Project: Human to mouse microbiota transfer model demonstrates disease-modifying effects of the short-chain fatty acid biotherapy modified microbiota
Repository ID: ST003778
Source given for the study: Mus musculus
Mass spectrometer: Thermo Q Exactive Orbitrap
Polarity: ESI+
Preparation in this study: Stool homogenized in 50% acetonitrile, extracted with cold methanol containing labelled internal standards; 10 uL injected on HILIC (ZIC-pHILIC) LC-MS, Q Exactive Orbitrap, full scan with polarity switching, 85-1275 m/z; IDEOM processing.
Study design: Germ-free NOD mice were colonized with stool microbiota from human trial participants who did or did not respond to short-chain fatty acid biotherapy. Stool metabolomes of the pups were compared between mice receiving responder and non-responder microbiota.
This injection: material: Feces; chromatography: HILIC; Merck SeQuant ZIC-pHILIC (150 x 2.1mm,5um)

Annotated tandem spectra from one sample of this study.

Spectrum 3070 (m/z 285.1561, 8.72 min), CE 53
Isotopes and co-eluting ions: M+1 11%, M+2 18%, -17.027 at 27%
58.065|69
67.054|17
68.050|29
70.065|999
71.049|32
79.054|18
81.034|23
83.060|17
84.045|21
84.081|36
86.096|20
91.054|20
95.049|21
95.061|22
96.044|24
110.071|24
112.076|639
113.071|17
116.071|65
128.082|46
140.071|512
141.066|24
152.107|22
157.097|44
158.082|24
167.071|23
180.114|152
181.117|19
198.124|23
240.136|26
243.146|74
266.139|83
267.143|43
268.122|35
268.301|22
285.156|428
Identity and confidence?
Likely formula C12H20N4O4 ([M+H]+, ion C12H21N4O4+).
Assigned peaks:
58.065 C3H8N+
70.065 C4H8N+
112.076 C6H10NO+
116.071 C5H10NO2+
128.082 C5H10N3O+
140.071 C7H10NO2+
157.097 C7H13N2O2+
180.114 C9H14N3O+
243.146 C10H19N4O3+
285.156 precursor

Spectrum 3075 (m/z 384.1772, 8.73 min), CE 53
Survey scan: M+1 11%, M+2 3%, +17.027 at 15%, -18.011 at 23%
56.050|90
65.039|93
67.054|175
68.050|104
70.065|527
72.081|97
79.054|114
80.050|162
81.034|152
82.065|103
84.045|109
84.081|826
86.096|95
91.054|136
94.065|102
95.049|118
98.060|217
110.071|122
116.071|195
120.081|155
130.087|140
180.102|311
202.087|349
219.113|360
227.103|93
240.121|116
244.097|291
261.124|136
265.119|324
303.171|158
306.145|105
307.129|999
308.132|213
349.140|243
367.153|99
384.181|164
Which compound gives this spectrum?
Formula only (level 4): C17H25N3O7, [M+H]+.
Assigned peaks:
56.050 C3H6N+
65.039 C5H5+
67.054 C5H7+
68.050 C4H6N+
70.065 C4H8N+
72.081 C4H10N+
79.054 C6H7+
80.050 C5H6N+
81.034 C5H5O+
82.065 C5H8N+
84.045 C4H6NO+
84.081 C5H10N+
86.096 C5H12N+
91.054 C7H7+
94.065 C6H8N+
95.049 C6H7O+
98.060 C5H8NO+
110.071 C5H8N3+
116.071 C5H10NO2+
120.081 C8H10N+
130.087 C6H12NO2+
180.102 C10H14NO2+
202.087 C12H12NO2+
219.113 C12H15N2O2+
227.103 C10H15N2O4+
244.097 C14H14NO3+
261.124 C14H17N2O3+
265.119 C13H17N2O4+
306.145 C15H20N3O4+
307.129 C15H19N2O5+
349.140 C17H21N2O6+
384.181 precursor

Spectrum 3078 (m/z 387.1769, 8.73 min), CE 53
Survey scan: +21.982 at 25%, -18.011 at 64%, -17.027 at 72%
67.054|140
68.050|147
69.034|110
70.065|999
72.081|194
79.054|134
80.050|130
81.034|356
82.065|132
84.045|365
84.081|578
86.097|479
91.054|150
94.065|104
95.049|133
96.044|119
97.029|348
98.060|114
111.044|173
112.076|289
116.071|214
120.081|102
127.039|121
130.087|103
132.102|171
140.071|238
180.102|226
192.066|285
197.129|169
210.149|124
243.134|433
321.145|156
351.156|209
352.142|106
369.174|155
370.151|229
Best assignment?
The ion is best explained as C17H27N2O8+.
Assigned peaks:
67.054 C5H7+
68.050 C4H6N+
69.034 C4H5O+
70.065 C4H8N+
72.081 C4H10N+
79.054 C6H7+
80.050 C5H6N+
81.034 C5H5O+
82.065 C5H8N+
84.045 C4H6NO+
84.081 C5H10N+
86.097 C5H12N+
91.054 C7H7+
94.065 C6H8N+
95.049 C6H7O+
96.044 C5H6NO+
97.029 C5H5O2+
98.060 C5H8NO+
111.044 C6H7O2+
112.076 C6H10NO+
116.071 C5H10NO2+
120.081 C8H10N+
127.039 C6H7O3+
130.087 C6H12NO2+
132.102 C6H14NO2+
140.071 C7H10NO2+
180.102 C10H14NO2+
192.066 C10H10NO3+
197.129 C10H17N2O2+
210.149 C12H20NO2+
243.134 C11H19N2O4+
321.145 C16H21N2O5+
351.156 C17H23N2O6+
370.151 C17H24NO8+

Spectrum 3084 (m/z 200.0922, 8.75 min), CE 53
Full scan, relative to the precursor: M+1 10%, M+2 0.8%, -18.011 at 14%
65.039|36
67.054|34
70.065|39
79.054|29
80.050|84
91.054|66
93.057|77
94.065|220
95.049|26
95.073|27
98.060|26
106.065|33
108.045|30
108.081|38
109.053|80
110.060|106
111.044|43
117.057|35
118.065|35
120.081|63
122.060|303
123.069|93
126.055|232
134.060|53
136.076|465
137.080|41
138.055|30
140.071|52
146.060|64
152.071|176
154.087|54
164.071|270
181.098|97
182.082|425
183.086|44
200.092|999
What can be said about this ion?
Likely formula C9H13NO4 ([M+H]+, ion C9H14NO4+).
Assigned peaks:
65.039 C5H5+
67.054 C5H7+
70.065 C4H8N+
79.054 C6H7+
80.050 C5H6N+
91.054 C7H7+
93.057 C6H7N+•
94.065 C6H8N+
95.049 C6H7O+
98.060 C5H8NO+
106.065 C7H8N+
108.045 C6H6NO+
108.081 C7H10N+
109.053 C6H7NO+•
110.060 C6H8NO+
111.044 C6H7O2+
118.065 C8H8N+
120.081 C8H10N+
122.060 C7H8NO+
123.069 C7H9NO+•
126.055 C6H8NO2+
134.060 C8H8NO+
136.076 C8H10NO+
138.055 C7H8NO2+
140.071 C7H10NO2+
146.060 C9H8NO+
152.071 C8H10NO2+
154.087 C8H12NO2+
164.071 C9H10NO2+
182.082 C9H12NO3+
200.092 precursor
Candidates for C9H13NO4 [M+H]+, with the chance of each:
Cc1ncc(CO)c(C(O)CO)c1O (in silico), p=15%
1-(3-hydroxy-6-methyl-2-pyridinyl)propane-1,2,3-triol, Cc1ccc(O)c(C(O)C(O)CO)n1, p=5%
CC(=O)C1=CC(=O)CC(O)C(CO)N1, p=4%
other, p=76%

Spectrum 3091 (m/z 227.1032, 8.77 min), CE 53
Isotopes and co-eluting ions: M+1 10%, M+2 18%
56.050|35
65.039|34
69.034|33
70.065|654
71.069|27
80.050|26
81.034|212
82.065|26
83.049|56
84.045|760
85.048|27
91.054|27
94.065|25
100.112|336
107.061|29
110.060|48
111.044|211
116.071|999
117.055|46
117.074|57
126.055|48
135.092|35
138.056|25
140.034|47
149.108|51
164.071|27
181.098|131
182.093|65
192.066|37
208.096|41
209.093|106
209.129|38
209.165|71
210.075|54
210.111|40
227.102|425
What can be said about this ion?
Tentative: PyroGlu-Pro (C10H14N2O4, [M+H]+), O=C1CCC(C(=O)N2CCCC2C(=O)O)N1, or a close isomer. The spectrum does not separate it from carbidopa (CC(Cc1ccc(O)c(O)c1)(NN)C(=O)O). (Carboxylic acids and derivatives).
Assigned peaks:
56.050 C3H6N+
70.065 C4H8N+
84.045 C4H6NO+
110.060 C6H8NO+
116.071 C5H10NO2+
126.055 C6H8NO2+
138.056 C7H8NO2+
164.071 C9H10NO2+
181.098 C9H13N2O2+
192.066 C10H10NO3+
209.093 C10H13N2O3+
227.102 precursor

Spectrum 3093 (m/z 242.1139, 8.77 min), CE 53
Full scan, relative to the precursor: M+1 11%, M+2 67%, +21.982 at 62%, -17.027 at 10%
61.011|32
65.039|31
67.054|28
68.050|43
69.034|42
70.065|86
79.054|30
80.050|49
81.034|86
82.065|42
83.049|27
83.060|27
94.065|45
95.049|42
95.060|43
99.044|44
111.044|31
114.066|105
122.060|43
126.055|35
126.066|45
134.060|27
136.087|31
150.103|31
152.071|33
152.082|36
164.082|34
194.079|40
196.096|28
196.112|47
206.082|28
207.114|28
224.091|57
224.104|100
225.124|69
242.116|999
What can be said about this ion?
Unknown.

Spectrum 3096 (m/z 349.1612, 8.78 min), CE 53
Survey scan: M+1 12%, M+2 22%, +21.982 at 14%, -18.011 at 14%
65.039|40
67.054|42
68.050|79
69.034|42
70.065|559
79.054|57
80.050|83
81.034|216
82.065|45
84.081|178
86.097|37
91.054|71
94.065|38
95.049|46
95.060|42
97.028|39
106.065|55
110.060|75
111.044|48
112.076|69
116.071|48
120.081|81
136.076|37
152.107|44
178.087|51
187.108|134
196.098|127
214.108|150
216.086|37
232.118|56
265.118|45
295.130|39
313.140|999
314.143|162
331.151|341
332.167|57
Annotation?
Likely formula C14H24N2O8 ([M+H]+, ion C14H25N2O8+).
Assigned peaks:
67.054 C5H7+
68.050 C4H6N+
69.034 C4H5O+
70.065 C4H8N+
79.054 C6H7+
80.050 C5H6N+
81.034 C5H5O+
82.065 C5H8N+
84.081 C5H10N+
91.054 C7H7+
95.049 C6H7O+
95.060 C5H7N2+
106.065 C7H8N+
110.060 C6H8NO+
111.044 C6H7O2+
112.076 C6H10NO+
116.071 C5H10NO2+
120.081 C8H10N+
152.107 C9H14NO+
178.087 C10H12NO2+
187.108 C8H15N2O3+
196.098 C10H14NO3+
214.108 C10H16NO4+
232.118 C10H18NO5+
265.118 C13H17N2O4+
313.140 C14H21N2O6+
331.151 C14H23N2O7+

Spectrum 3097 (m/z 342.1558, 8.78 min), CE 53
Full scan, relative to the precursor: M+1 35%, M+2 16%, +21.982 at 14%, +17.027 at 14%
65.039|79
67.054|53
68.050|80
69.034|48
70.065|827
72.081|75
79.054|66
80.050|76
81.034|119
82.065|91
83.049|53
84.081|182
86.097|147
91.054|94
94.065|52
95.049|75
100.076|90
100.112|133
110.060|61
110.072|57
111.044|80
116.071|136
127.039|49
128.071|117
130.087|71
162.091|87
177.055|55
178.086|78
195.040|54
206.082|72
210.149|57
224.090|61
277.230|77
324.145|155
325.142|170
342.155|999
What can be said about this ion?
The ion is best explained as C16H24NO7+.
Assigned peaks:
65.039 C5H5+
67.054 C5H7+
68.050 C4H6N+
69.034 C4H5O+
70.065 C4H8N+
72.081 C4H10N+
79.054 C6H7+
80.050 C5H6N+
81.034 C5H5O+
82.065 C5H8N+
83.049 C5H7O+
84.081 C5H10N+
86.097 C5H12N+
91.054 C7H7+
94.065 C6H8N+
95.049 C6H7O+
100.076 C5H10NO+
100.112 C6H14N+
110.060 C6H8NO+
111.044 C6H7O2+
116.071 C5H10NO2+
127.039 C6H7O3+
128.071 C6H10NO2+
130.087 C6H12NO2+
162.091 C10H12NO+
177.055 C10H9O3+
178.086 C10H12NO2+
206.082 C11H12NO3+
210.149 C12H20NO2+
324.145 C16H22NO6+
342.155 precursor

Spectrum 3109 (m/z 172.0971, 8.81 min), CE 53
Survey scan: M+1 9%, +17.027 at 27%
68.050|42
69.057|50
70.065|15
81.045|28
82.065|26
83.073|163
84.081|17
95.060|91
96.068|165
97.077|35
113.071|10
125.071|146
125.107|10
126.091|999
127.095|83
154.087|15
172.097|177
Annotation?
Likely formula C8H13NO3 ([M+H]+, ion C8H14NO3+).
Assigned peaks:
68.050 C4H6N+
126.091 C7H12NO+
172.097 precursor

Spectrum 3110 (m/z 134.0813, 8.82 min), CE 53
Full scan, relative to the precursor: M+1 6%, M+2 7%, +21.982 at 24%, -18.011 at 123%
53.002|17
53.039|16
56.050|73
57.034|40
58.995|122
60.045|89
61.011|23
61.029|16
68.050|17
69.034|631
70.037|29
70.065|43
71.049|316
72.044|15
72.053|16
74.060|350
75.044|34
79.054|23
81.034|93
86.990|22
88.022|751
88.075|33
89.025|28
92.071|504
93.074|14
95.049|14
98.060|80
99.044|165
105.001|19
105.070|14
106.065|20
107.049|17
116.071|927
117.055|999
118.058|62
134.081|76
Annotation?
Ion formula C5H12NO3+; adduct and structure open.
Assigned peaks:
56.050 C3H6N+
57.034 C3H5O+
60.045 C2H6NO+
69.034 C4H5O+
70.065 C4H8N+
71.049 C4H7O+
74.060 C3H8NO+
81.034 C5H5O+
92.071 C3H10NO2+
98.060 C5H8NO+
99.044 C5H7O2+
116.071 C5H10NO2+
117.055 C5H9O3+
134.081 precursor

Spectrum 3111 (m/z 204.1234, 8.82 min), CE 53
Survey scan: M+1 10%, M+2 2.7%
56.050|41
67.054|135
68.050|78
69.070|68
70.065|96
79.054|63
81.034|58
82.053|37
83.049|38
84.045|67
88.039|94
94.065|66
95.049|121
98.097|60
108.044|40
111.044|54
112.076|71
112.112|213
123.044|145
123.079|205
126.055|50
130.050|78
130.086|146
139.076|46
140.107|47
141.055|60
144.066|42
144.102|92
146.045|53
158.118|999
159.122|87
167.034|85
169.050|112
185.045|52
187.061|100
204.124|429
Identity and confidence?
Ion formula C9H18NO4+; adduct and structure open. Likely class: Carboxylic acids and derivatives. Possibly formed in the source.
Assigned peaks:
56.050 C3H6N+
67.054 C5H7+
68.050 C4H6N+
69.070 C5H9+
70.065 C4H8N+
79.054 C6H7+
81.034 C5H5O+
84.045 C4H6NO+
88.039 C3H6NO2+
94.065 C6H8N+
95.049 C6H7O+
98.097 C6H12N+
108.044 C6H6NO+
111.044 C6H7O2+
112.076 C6H10NO+
112.112 C7H14N+
123.044 C7H7O2+
126.055 C6H8NO2+
130.050 C5H8NO3+
130.086 C6H12NO2+
139.076 C8H11O2+
140.107 C8H14NO+
141.055 C7H9O3+
144.066 C6H10NO3+
144.102 C7H14NO2+
146.045 C5H8NO4+
158.118 C8H16NO2+
204.124 precursor

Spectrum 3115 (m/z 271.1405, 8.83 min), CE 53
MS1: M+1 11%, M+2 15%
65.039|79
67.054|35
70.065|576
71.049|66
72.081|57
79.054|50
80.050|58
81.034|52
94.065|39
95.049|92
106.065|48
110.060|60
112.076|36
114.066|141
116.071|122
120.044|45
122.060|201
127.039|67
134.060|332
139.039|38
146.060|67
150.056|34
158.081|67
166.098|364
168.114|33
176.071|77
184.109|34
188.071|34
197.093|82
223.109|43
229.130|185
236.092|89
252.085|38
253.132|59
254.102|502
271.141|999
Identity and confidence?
Likely formula C11H18N4O4 ([M+H]+, ion C11H19N4O4+). Likely class: Carboxylic acids and derivatives.
Assigned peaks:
65.039 C5H5+
67.054 C5H7+
70.065 C4H8N+
71.049 C4H7O+
72.081 C4H10N+
79.054 C6H7+
80.050 C5H6N+
81.034 C5H5O+
94.065 C6H8N+
95.049 C6H7O+
106.065 C7H8N+
110.060 C6H8NO+
112.076 C6H10NO+
114.066 C4H8N3O+
116.071 C5H10NO2+
120.044 C7H6NO+
122.060 C7H8NO+
127.039 C6H7O3+
134.060 C8H8NO+
139.039 C7H7O3+
146.060 C9H8NO+
150.056 C8H8NO2+
158.081 C7H12NO3+
166.098 C8H12N3O+
168.114 C8H14N3O+
176.071 C10H10NO2+
184.109 C8H14N3O2+
197.093 C9H13N2O3+
229.130 C9H17N4O3+
271.141 precursor
Candidates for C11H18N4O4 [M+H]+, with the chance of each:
CC(=O)NC(CCCN=C1NC(=O)C(C)N1)C(=O)O (in silico), p=15%
other, p=85%
